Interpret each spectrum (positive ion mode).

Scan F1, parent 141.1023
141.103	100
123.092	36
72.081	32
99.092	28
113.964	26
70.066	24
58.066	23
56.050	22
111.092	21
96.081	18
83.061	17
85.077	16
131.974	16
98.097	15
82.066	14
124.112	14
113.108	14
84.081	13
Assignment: Ion formula C7H13N2O+; adduct and structure open. RT = 0.2 min.
Peak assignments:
56.050 = C3H6N+ (loss of C4H7NO)
58.066 = C3H8N+ (loss of C4H5NO)
70.066 = C4H8N+ (loss of C3H5NO)
72.081 = C4H10N+ (loss of C3H3NO)
82.066 = C5H8N+ (loss of C2H5NO)
83.061 = C4H7N2+ (loss of C3H6O)
84.081 = C5H10N+ (loss of C2H3NO)
85.077 = C4H9N2+ (loss of C3H4O)
96.081 = C6H10N+ (loss of CH3NO)
98.097 = C6H12N+ (loss of HNCO)
99.092 = C5H11N2+ (loss of C2H2O)
111.092 = C6H11N2+ (loss of CH2O)
113.108 = C6H13N2+ (loss of CO)
123.092 = C7H11N2+ (loss of H2O)
141.103 = C7H13N2O+ precursor

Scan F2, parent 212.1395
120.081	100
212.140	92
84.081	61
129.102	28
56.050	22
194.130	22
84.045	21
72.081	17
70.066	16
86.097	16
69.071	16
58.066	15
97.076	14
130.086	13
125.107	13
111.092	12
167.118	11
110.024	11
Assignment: Tentative composition C10H18N3O2+. RT = 0.2 min.
Peak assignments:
56.050 = C3H6N+
58.066 = C3H8N+
69.071 = C5H9+
70.066 = C4H8N+
72.081 = C4H10N+
84.045 = C4H6NO+
84.081 = C5H10N+
86.097 = C5H12N+
97.076 = C5H9N2+
110.024 = C5H4NO2+
111.092 = C6H11N2+
120.081 = C8H10N+ (loss of C2H8N2O2)
125.107 = C7H13N2+ (loss of C3H5NO2)
129.102 = C6H13N2O+ (loss of C4H5NO)
130.086 = C6H12NO2+ (loss of C4H6N2)
167.118 = C9H15N2O+ (loss of CH3NO)
194.130 = C10H16N3O+ (loss of H2O)
212.140 = C10H18N3O2+ precursor

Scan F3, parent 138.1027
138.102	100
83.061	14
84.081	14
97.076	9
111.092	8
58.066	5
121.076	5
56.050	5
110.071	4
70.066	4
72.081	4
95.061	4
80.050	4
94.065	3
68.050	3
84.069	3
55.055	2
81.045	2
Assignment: Ion formula C7H12N3+; adduct and structure open. RT = 0.2 min.
Peak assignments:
55.055 = C4H7+ (loss of C3H5N3)
56.050 = C3H6N+ (loss of C4H6N2)
58.066 = C3H8N+ (loss of C4H4N2)
68.050 = C4H6N+ (loss of C3H6N2)
70.066 = C4H8N+ (loss of C3H4N2)
72.081 = C4H10N+ (loss of C3H2N2)
80.050 = C5H6N+ (loss of C2H6N2)
81.045 = C4H5N2+ (loss of C3H7N)
83.061 = C4H7N2+ (loss of C3H5N)
84.081 = C5H10N+ (loss of C2H2N2)
94.065 = C6H8N+ (loss of CH4N2)
95.061 = C5H7N2+ (loss of C2H5N)
97.076 = C5H9N2+ (loss of C2H3N)
110.071 = C5H8N3+ (loss of C2H4)
111.092 = C6H11N2+ (loss of HCN)
121.076 = C7H9N2+ (loss of NH3)
138.102 = C7H12N3+ precursor

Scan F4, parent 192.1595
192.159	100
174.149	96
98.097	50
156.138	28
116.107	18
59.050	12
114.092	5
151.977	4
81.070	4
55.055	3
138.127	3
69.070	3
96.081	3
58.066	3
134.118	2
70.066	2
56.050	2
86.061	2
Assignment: [M+H]+ of Triisopropanolamine (C9H21NO3); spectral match. CC(O)CN(CC(C)O)CC(C)O No standard was run, so an isomer is possible. RT = 0.3 min.
Peak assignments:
59.050 = C3H7O+
81.070 = C6H9+
96.081 = C6H10N+ (loss of C3H12O3)
98.097 = C6H12N+ (loss of C3H10O3)
114.092 = C6H12NO+ (loss of C3H10O2)
116.107 = C6H14NO+ (loss of C3H8O2)
138.127 = C9H16N+ (loss of 3 H2O)
156.138 = C9H18NO+ (loss of 2 H2O)
174.149 = C9H20NO2+ (loss of H2O)
192.159 = C9H22NO3+ precursor

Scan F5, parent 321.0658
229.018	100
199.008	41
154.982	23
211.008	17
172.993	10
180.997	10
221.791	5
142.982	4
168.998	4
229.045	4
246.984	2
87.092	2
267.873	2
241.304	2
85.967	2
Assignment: Unassigned. RT = 0.3 min

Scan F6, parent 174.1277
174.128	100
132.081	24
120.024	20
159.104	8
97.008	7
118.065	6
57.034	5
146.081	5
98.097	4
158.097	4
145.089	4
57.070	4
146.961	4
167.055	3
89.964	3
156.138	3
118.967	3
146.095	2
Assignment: C12H16N+; most likely C12H15N as [M+H]+. No structure assigned. RT = 0.3 min.
Ranked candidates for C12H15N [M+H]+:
2,2,4-Trimethyl-1,2-dihydroquinoline, CC1=CC(C)(C)Nc2ccccc21 (0.15)
something else (0.85)
Peak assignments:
57.070 = C4H9+
98.097 = C6H12N+ (loss of C6H4)
118.065 = C8H8N+ (loss of C4H8)
132.081 = C9H10N+ (loss of C3H6)
145.089 = C10H11N+•
158.097 = C11H12N+ (loss of CH4)
159.104 = C11H13N+•
174.128 = C12H16N+ precursor

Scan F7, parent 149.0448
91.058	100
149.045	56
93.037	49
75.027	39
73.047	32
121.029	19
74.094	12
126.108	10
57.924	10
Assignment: Unassigned. RT = 0.5 min

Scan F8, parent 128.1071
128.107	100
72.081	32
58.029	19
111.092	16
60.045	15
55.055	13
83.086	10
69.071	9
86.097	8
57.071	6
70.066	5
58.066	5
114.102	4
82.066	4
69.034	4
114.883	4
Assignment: Ion formula C7H14NO+; adduct and structure open. RT = 0.6 min.
Peak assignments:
55.055 = C4H7+ (loss of C3H7NO)
57.071 = C4H9+ (loss of C3H5NO)
58.029 = C2H4NO+ (loss of C5H10)
58.066 = C3H8N+ (loss of C4H6O)
60.045 = C2H6NO+ (loss of C5H8)
69.034 = C4H5O+ (loss of C3H9N)
69.071 = C5H9+ (loss of C2H5NO)
70.066 = C4H8N+ (loss of C3H6O)
72.081 = C4H10N+ (loss of C3H4O)
82.066 = C5H8N+ (loss of C2H6O)
83.086 = C6H11+ (loss of CH3NO)
86.097 = C5H12N+ (loss of C2H2O)
128.107 = C7H14NO+ precursor

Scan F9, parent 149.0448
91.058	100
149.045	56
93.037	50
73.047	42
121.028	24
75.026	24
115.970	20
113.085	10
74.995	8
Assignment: Unknown. RT = 0.9 min

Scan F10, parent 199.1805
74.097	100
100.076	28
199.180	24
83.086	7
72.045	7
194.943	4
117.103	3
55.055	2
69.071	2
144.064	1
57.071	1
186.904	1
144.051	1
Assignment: C11H23N2O+; most likely C11H22N2O as [M+H]+. No structure assigned. RT = 1.0 min.
Ranked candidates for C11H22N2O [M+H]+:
3-cyclohexyl-1,1-diethylurea, CCN(CC)C(=O)NC1CCCCC1 (0.20)
something else (0.80)
Peak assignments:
72.045 = C3H6NO+
74.097 = C4H12N+
83.086 = C6H11+
100.076 = C5H10NO+ (loss of C6H13N)
199.180 = C11H23N2O+ precursor

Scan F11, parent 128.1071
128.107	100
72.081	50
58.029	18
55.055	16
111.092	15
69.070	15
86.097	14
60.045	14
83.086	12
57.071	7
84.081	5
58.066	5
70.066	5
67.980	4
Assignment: Ion formula C7H14NO+; adduct and structure open. RT = 1.2 min.
Peak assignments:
55.055 = C4H7+ (loss of C3H7NO)
57.071 = C4H9+ (loss of C3H5NO)
58.029 = C2H4NO+ (loss of C5H10)
58.066 = C3H8N+ (loss of C4H6O)
60.045 = C2H6NO+ (loss of C5H8)
69.070 = C5H9+ (loss of C2H5NO)
70.066 = C4H8N+ (loss of C3H6O)
72.081 = C4H10N+ (loss of C3H4O)
83.086 = C6H11+ (loss of CH3NO)
84.081 = C5H10N+ (loss of C2H4O)
86.097 = C5H12N+ (loss of C2H2O)
128.107 = C7H14NO+ precursor

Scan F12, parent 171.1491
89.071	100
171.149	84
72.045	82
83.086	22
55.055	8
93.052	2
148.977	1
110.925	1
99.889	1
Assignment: C9H19N2O+; most likely C9H18N2O as [M+H]+. No structure assigned. RT = 1.4 min.
Ranked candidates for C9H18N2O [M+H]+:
3-Cyclohexyl-1,1-dimethylurea, CN(C)C(=O)NC1CCCCC1 (0.28)
something else (0.72)
Peak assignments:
55.055 = C4H7+
72.045 = C3H6NO+ (loss of C6H13N)
83.086 = C6H11+ (loss of C3H8N2O)
89.071 = C3H9N2O+ (loss of C6H10)
171.149 = C9H19N2O+ precursor

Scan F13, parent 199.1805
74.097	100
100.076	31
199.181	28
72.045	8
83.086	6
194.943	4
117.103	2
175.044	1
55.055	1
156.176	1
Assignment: C11H23N2O+; most likely C11H22N2O as [M+H]+. No structure assigned. Class: Organic carbonic acids and derivatives. RT = 1.7 min.
Ranked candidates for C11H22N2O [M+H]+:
3-cyclohexyl-1,1-diethylurea, CCN(CC)C(=O)NC1CCCCC1 (0.20)
something else (0.80)
Peak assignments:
72.045 = C3H6NO+
74.097 = C4H12N+
83.086 = C6H11+
100.076 = C5H10NO+ (loss of C6H13N)
199.181 = C11H23N2O+ precursor

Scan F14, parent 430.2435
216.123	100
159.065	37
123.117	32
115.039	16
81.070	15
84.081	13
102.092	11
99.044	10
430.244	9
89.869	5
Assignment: Ion formula C21H36NO8+; adduct and structure open. Class: Carboxylic acids and derivatives. RT = 2.0 min.
Peak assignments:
81.070 = C6H9+
84.081 = C5H10N+
99.044 = C5H7O2+
102.092 = C5H12NO+
115.039 = C5H7O3+
123.117 = C9H15+
159.065 = C7H11O4+
216.123 = C10H18NO4+
430.244 = C21H36NO8+ precursor

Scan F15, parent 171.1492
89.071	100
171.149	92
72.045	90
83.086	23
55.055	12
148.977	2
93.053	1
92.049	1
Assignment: C9H19N2O+; most likely C9H18N2O as [M+H]+. No structure assigned. RT = 2.0 min.
Ranked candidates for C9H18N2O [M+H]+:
3-Cyclohexyl-1,1-dimethylurea, CN(C)C(=O)NC1CCCCC1 (0.28)
something else (0.72)
Peak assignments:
55.055 = C4H7+
72.045 = C3H6NO+ (loss of C6H13N)
83.086 = C6H11+ (loss of C3H8N2O)
89.071 = C3H9N2O+ (loss of C6H10)
171.149 = C9H19N2O+ precursor

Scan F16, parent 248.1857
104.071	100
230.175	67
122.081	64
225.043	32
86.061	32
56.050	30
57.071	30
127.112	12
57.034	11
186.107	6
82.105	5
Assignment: C12H26NO4+; most likely C12H25NO4 as [M+H]+. No structure assigned. Class: Fatty Acyls. RT = 3.1 min.
Ranked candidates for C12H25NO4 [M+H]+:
N-[1,3-dihydroxy-2-(hydroxymethyl)propan-2-yl]octanamide, CCCCCCCC(=O)NC(CO)(CO)CO (0.61)
something else (0.39)
Peak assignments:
56.050 = C3H6N+
57.034 = C3H5O+
57.071 = C4H9+
86.061 = C4H8NO+
104.071 = C4H10NO2+
122.081 = C4H12NO3+
127.112 = C8H15O+
230.175 = C12H24NO3+ (loss of H2O)

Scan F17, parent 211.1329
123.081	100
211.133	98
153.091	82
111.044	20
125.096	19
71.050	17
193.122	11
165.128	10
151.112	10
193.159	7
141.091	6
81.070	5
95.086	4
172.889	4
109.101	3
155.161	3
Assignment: C12H19O3+; most likely C12H18O3 as [M+H]+. No structure assigned. RT = 3.2 min.
Peak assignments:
71.050 = C4H7O+
81.070 = C6H9+
111.044 = C6H7O2+
123.081 = C8H11O+ (loss of C4H8O2)
125.096 = C8H13O+ (loss of C4H6O2)
141.091 = C8H13O2+ (loss of C4H6O)
151.112 = C10H15O+ (loss of C2H4O2)
153.091 = C9H13O2+ (loss of C3H6O)
165.128 = C11H17O+ (loss of CH2O2)
193.122 = C12H17O2+ (loss of H2O)
211.133 = C12H19O3+ precursor

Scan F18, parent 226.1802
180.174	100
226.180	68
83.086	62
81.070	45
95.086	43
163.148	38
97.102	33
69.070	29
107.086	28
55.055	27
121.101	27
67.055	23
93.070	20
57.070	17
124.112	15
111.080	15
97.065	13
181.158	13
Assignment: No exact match. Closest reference: FA 13:1;O2 ([M+H-H2O]+ 227.1642), shifted by -0.9840 (+HN -O). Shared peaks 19, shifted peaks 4. Ion formula C13H24NO2+. Suggests O replaced by NH (such as acid to amide). The formula is firmer than the structure. RT = 3.6 min.
Peak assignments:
55.055 = C4H7+
57.070 = C4H9+
67.055 = C5H7+
69.070 = C5H9+
81.070 = C6H9+
83.086 = C6H11+
93.070 = C7H9+
95.086 = C7H11+
97.065 = C6H9O+
97.102 = C7H13+
107.086 = C8H11+
111.080 = C7H11O+
121.101 = C9H13+
124.112 = C8H14N+
163.148 = C12H19+ (loss of CH5NO2)
180.174 = C12H22N+ (loss of CH2O2)
181.158 = C12H21O+ (loss of CH3NO)
226.180 = C13H24NO2+ precursor

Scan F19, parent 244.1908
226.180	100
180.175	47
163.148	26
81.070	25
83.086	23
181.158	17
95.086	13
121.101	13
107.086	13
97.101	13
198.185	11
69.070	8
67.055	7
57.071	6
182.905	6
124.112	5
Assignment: C13H26NO3+; most likely C13H25NO3 as [M+H]+. No structure assigned. Class: Fatty Acyls. RT = 3.7 min.
Ranked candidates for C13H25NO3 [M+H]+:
13-amino-13-oxotridecanoic acid, NC(=O)CCCCCCCCCCCC(=O)O (in silico) (0.21)
something else (0.79)
Peak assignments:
57.071 = C4H9+
67.055 = C5H7+
69.070 = C5H9+
81.070 = C6H9+
83.086 = C6H11+
95.086 = C7H11+
97.101 = C7H13+
107.086 = C8H11+
121.101 = C9H13+
124.112 = C8H14N+
163.148 = C12H19+ (loss of CH7NO3)
180.175 = C12H22N+ (loss of CH2O2 + H2O)
181.158 = C12H21O+ (loss of CH5NO2)
198.185 = C12H24NO+ (loss of CH2O2)
226.180 = C13H24NO2+ (loss of H2O)

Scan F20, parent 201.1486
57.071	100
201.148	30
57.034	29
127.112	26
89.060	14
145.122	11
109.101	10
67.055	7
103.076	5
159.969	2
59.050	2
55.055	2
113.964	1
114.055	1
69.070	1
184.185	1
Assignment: Ion formula C11H21O3+; adduct and structure open. RT = 3.7 min.
Peak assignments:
57.034 = C3H5O+
57.071 = C4H9+
67.055 = C5H7+
103.076 = C5H11O2+ (loss of C6H10O)
109.101 = C8H13+ (loss of C3H8O3)
127.112 = C8H15O+ (loss of C3H6O2)
145.122 = C8H17O2+ (loss of C3H4O)
201.148 = C11H21O3+ precursor

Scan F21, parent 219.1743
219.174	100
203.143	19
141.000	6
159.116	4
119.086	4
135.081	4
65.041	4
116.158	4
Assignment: Ion formula C15H23O+; adduct and structure open. RT = 4.2 min.
Peak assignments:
119.086 = C9H11+
135.081 = C9H11O+ (loss of C6H12)
159.116 = C12H15+ (loss of C3H8O)
203.143 = C14H19O+ (loss of CH4)
219.174 = C15H23O+ precursor

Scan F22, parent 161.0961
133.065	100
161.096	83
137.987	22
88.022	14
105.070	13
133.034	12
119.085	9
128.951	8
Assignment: Ion formula C11H13O+; adduct and structure open. RT = 4.6 min.
Ranked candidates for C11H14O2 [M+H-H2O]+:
3-(4-ethylphenyl)propanoic Acid, CCc1ccc(CCC(=O)O)cc1 (0.06)
Ethyl 3-phenylpropionate, CCOC(=O)CCc1ccccc1 (0.06)
something else (0.88)
Peak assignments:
105.070 = C8H9+ (loss of C3H4O)
119.085 = C9H11+ (loss of C2H2O)
133.065 = C9H9O+ (loss of C2H4)
161.096 = C11H13O+ precursor

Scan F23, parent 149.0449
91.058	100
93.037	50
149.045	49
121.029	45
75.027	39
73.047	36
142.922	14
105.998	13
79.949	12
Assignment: No annotation. RT = 4.9 min

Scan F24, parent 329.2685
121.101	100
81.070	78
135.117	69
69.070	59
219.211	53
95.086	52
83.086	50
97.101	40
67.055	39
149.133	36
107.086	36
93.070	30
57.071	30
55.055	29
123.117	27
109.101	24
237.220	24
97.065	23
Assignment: C19H37O4+; most likely C19H36O4 as [M+H]+. No structure assigned. Class: Glycerolipids. RT = 5.3 min.
Peak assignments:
55.055 = C4H7+
57.071 = C4H9+
67.055 = C5H7+
69.070 = C5H9+
81.070 = C6H9+
83.086 = C6H11+
93.070 = C7H9+
95.086 = C7H11+
97.065 = C6H9O+
97.101 = C7H13+
107.086 = C8H11+
109.101 = C8H13+
121.101 = C9H13+
123.117 = C9H15+
135.117 = C10H15+
149.133 = C11H17+
219.211 = C16H27+

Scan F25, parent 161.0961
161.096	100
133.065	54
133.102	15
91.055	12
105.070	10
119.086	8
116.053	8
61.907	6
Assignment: Ion formula C11H13O+; adduct and structure open. RT = 5.6 min.
Ranked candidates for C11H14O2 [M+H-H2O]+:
3-(4-ethylphenyl)propanoic Acid, CCc1ccc(CCC(=O)O)cc1 (0.06)
Ethyl 3-phenylpropionate, CCOC(=O)CCc1ccccc1 (0.06)
something else (0.88)
Peak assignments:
91.055 = C7H7+ (loss of C4H6O)
105.070 = C8H9+ (loss of C3H4O)
119.086 = C9H11+ (loss of C2H2O)
133.065 = C9H9O+ (loss of C2H4)
133.102 = C10H13+ (loss of CO)
161.096 = C11H13O+ precursor

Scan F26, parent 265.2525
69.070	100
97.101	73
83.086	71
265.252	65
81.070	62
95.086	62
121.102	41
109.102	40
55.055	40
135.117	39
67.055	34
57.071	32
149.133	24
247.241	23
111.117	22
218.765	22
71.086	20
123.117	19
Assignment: C18H33O+; most likely C18H34O2 as [M+H-H2O]+. No structure assigned. RT = 5.9 min.
Peak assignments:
55.055 = C4H7+
57.071 = C4H9+
67.055 = C5H7+
69.070 = C5H9+
71.086 = C5H11+
81.070 = C6H9+
83.086 = C6H11+
95.086 = C7H11+
97.101 = C7H13+
109.102 = C8H13+
111.117 = C8H15+
121.102 = C9H13+
123.117 = C9H15+
135.117 = C10H15+
149.133 = C11H17+
265.252 = C18H33O+ precursor

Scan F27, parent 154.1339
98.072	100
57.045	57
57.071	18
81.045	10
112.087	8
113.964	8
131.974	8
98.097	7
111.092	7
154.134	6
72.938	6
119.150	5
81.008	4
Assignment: C8H16N3+; most likely C8H15N3 as [M+H]+. No structure assigned. RT = 6.2 min.
Peak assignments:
57.045 = C2H5N2+ (loss of C6H11N)
57.071 = C4H9+ (loss of C4H7N3)
81.045 = C4H5N2+ (loss of C4H11N)
98.072 = C4H8N3+ (loss of C4H8)
98.097 = C6H12N+ (loss of C2H4N2)
111.092 = C6H11N2+ (loss of C2H5N)
112.087 = C5H10N3+ (loss of C3H6)
154.134 = C8H16N3+ precursor

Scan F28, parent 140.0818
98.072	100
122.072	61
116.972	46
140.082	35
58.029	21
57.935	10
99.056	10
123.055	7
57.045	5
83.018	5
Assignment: C6H10N3O+; most likely C6H9N3O as [M+H]+. No structure assigned. RT = 6.3 min.
Peak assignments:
57.045 = C2H5N2+ (loss of C4H5NO)
58.029 = C2H4NO+ (loss of C4H6N2)
98.072 = C4H8N3+ (loss of C2H2O)
99.056 = C4H7N2O+ (loss of C2H3N)
122.072 = C6H8N3+ (loss of H2O)
123.055 = C6H7N2O+ (loss of NH3)
140.082 = C6H10N3O+ precursor

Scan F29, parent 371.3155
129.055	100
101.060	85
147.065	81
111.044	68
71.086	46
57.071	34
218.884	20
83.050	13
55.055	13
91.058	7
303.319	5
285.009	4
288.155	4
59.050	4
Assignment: Di(2-ethylhexyl) adipate, C22H42O4, [M+H]+, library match (level 2). SMILES CCCCC(CC)COC(=O)CCCCC(=O)OCC(CC)CCCC A positional isomer or stereoisomer could give the same spectrum. RT = 6.3 min.
Peak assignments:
55.055 = C4H7+
57.071 = C4H9+ from *CCCC
71.086 = C5H11+
83.050 = C5H7O+
101.060 = C5H9O2+
111.044 = C6H7O2+
129.055 = C6H9O3+
147.065 = C6H11O4+

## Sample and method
Organism: Synechococcus elongatus
Acquired on: Q Exactive HF
Study design: Pulldown of small molecules binding E. coli CutA from cell extracts of Synechococcus elongatus delta cutA or E. coli wild type. Extracts were incubated with CutA or without protein (control), then extracted with ethyl acetate and analysed by LC-MS.
Material: cell extract
Genotype: cutA knockout
Treatment: incubated with E. coli CutA
Extract: ethyl acetate, resuspended in 50% methanol
Project: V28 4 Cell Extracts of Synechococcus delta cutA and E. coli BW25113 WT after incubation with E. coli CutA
Keywords: Pulldown, CutA
